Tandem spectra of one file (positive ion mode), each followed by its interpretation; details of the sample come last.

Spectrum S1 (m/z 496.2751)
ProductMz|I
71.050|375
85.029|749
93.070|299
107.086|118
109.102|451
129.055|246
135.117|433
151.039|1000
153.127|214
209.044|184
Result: Likely formula C22H38O11 ([M+NH4]+, ion C22H42NO11+). Estimated probability 0.94. Energy setting: 27.5.

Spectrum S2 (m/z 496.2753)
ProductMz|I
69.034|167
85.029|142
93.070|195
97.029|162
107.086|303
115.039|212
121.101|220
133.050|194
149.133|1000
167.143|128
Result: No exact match. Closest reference: a known compound, CC(O)C=CC1C(C)CC(OC2OC(COC3OCC(O)(CO)C3O)C(O)C(O)C2O)CC1(C)C ([M+NH4]+ 524.3065), shifted by -28.0313 (-C2H4). Likely C22H38O11, observed as [M+NH4]+. The link is tentative. Energy setting: 27.5.

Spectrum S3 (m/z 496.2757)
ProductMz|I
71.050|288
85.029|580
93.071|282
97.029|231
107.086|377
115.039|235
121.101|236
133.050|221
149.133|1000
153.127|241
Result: Likely formula C22H38O11 ([M+NH4]+, ion C22H42NO11+). Class: Fatty Acyls. Estimated probability 0.99. Energy setting: 27.5.

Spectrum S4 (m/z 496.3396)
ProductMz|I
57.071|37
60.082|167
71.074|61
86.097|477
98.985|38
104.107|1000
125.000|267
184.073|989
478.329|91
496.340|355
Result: Level 3: LPC 16:0 | C24H50NO7P | [M+H]+. Energy setting: 27.5.

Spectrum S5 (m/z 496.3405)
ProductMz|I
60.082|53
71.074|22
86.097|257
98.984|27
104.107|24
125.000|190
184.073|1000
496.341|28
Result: Fragments are those of a lysophosphatidylcholine. Mass fits LPC 16:0, C24H50NO7P, as [M+H]+. Energy setting: 27.5.

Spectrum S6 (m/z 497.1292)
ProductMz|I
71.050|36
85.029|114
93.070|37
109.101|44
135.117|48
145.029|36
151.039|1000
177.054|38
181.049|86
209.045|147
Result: Composition C22H25O13+; not identified further. Estimated probability 0.91. Energy setting: 27.5.

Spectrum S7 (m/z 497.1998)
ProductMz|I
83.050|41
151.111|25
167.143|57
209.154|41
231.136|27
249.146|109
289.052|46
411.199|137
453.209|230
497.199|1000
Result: Likely formula C22H34O11 ([M+Na]+, ion C22H34NaO11+). Estimated probability 0.98. Energy setting: 27.5.

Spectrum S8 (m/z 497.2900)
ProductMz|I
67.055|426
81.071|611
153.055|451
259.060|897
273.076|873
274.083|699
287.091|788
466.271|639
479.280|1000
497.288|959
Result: Composition C30H41O6+; not identified further. Estimated probability 0.98. Energy setting: 27.5.

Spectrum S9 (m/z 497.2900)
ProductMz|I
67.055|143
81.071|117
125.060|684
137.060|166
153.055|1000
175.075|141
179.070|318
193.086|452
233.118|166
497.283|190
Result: Composition C30H41O6+; not identified further. Estimated probability 1.00. Energy setting: 27.5.

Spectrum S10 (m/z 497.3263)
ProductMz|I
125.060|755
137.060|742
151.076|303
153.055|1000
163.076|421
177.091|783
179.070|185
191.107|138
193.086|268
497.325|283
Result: Composition C31H45O5+; not identified further. Estimated probability 0.99. Energy setting: 27.5.

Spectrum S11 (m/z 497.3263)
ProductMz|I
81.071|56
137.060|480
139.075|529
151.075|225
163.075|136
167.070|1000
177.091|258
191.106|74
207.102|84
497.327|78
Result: Composition C31H45O5+; not identified further. Estimated probability 0.95. Energy setting: 27.5.

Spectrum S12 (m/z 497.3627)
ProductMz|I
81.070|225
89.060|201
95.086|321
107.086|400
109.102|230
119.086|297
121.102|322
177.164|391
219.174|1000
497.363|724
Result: Composition C32H49O4+; not identified further. Class: Prenol lipids. Estimated probability 1.00. Energy setting: 27.5.

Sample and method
Source given for the study: Ardisia japonica
Mass spectrometer: Q Exactive
Dataset: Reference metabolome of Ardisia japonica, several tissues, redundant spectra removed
